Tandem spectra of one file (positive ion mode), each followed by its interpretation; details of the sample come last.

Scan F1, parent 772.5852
184.0734/10000 C5H15NO4P+ | 772.5854/247 precursor
Assignment: Likely formula C43H82NO8P ([M+H]+, ion C43H83NO8P+). Class: Glycerophospholipids.

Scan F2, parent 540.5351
124.1524/244 | 256.2639/1335 C16H34NO+ | 283.2631/361 C18H35O2+ | 311.2942/1418 C20H39O2+ | 540.5351/10000 precursor
Assignment: Composition C34H70NO3+; not identified further.

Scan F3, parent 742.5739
67.0545/384 | 69.0699/264 | 81.0700/569 C6H9+ | 83.0856/327 | 95.0855/638 C7H11+
97.1013/278 | 109.1012/612 C8H13+ | 121.1012/451 C9H13+ | 123.1167/321 | 135.1169/354
149.1324/254 | 184.0734/7524 C5H15NO4P+ | 265.2521/430 C18H33O+ | 306.2791/204 | 337.2733/352
339.2891/1683 C21H39O3+ | 365.3032/274 | 601.5192/10000 C39H69O4+ | 602.5239/640 | 742.5680/221 precursor
Assignment: ether phosphatidylcholine; PC O-34:3; C42H80NO7P; [M+H]+.

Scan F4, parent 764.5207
102.1275/1580 C6H16N+ | 120.9661/2494 | 164.0081/6553 C2H8NNaO4P+ | 165.1638/1102 C12H21+ | 167.7920/1009
184.0737/10000 | 278.9805/997 | 333.7687/1158 | 623.5003/7900 C39H68NaO4+ | 721.4743/1511
Assignment: Composition C41H76NNaO8P+; not identified further. Class: Glycerophospholipids.

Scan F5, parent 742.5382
67.0545/320 | 81.0699/620 C6H9+ | 83.0857/272 | 95.0856/654 C7H11+ | 97.1014/247
109.1014/283 | 121.1013/388 | 123.1169/230 | 135.1170/264 | 184.0734/6284 C5H15NO4P+
265.2528/225 | 306.2801/236 | 337.2743/360 | 339.2893/1537 C21H39O3+ | 601.5192/10000 C39H69O4+
602.5233/436
Assignment: Composition C41H77NO8P+; not identified further. Class: Glycerophospholipids.

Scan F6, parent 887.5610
265.0077/311 | 283.0188/10000 C6H13NaO9P+ | 605.5505/1721 | 627.5301/286 | 887.5579/793 precursor
Assignment: Likely formula C45H85O13P ([M+Na]+, ion C45H85NaO13P+).

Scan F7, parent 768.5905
67.0544/353 | 81.0699/558 C6H9+ | 93.0697/275 | 95.0854/538 C7H11+ | 109.1013/262
121.1012/269 | 135.1170/295 | 163.1478/331 | 184.0733/9829 C5H15NO4P+ | 265.2531/313
627.5347/10000 C41H71O4+ | 628.5388/578
Assignment: Lipid: PC O-36:4 (C44H82NO7P, [M+H]+).

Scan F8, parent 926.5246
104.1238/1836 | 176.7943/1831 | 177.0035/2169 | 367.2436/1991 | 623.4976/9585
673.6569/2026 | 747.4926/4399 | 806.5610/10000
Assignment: Unknown.

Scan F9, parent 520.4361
57.0703/1092 C4H9+ | 79.9000/574 | 85.1016/606 C6H13+ | 85.9307/575 | 102.1282/936
177.0546/10000 C10H9O3+ | 184.0732/887 | 233.1180/1116 C14H17O3+ | 264.2694/783 C18H34N+ | 491.8460/723
509.2800/702 | 520.4408/734 precursor
Assignment: Likely formula C32H54O4 ([M+NH4]+, ion C32H58NO4+). Class: Cinnamic acids and derivatives.

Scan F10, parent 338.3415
57.0702/1177 C4H9+ | 69.0701/1379 C5H9+ | 71.0856/1096 C5H11+ | 81.0700/926 C6H9+ | 83.0855/2230 C6H11+
95.0856/1643 C7H11+ | 97.1011/2732 C7H13+ | 100.0758/917 C5H10NO+ | 109.1011/1075 C8H13+ | 111.1170/1774 C8H15+
114.0914/973 C6H12NO+ | 121.1011/881 C9H13+ | 123.1170/1152 C9H15+ | 125.1322/767 C9H17+ | 128.1075/966 C7H14NO+
135.1168/1505 C10H15+ | 137.1327/435 C10H17+ | 149.1328/1020 C11H17+ | 163.1483/789 C12H19+ | 303.3056/3345 C22H39+ loss of H2O + NH3
321.3148/3892 C22H41O+ loss of NH3 | 338.3416/10000 precursor
Assignment: C22H43NO, seen as [M+H]+: FA 22:1 amide. Class: fatty acid amide.

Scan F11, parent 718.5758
184.0733/10000 C5H15NO4P+ | 718.5718/286 precursor
Assignment: [M+H]+ of PC O-32:1, C40H80NO7P.

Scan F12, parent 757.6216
86.0963/695 C5H12N+ | 146.9816/2231 | 184.0732/10000 C5H15NO4P+ | 552.5054/704 | 574.4874/1427
698.4807/1024
Assignment: [M+H]+ of SM 38:2;O2, C43H85N2O6P.

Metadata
Source: Homo sapiens
Acquired on: Thermo Q Exactive Orbitrap
Extract: butanol-methanol 1:1
Genotype: THEM6 knockout 2 (CRISPR)
Material: prostate cancer cells
Strain: 22Rv1
This injection: chromatography: Reversed phase; Acquity CSH C18 (100 x 2.1mm, 1.7um); condition: 22rv1_T6_KO2
Study: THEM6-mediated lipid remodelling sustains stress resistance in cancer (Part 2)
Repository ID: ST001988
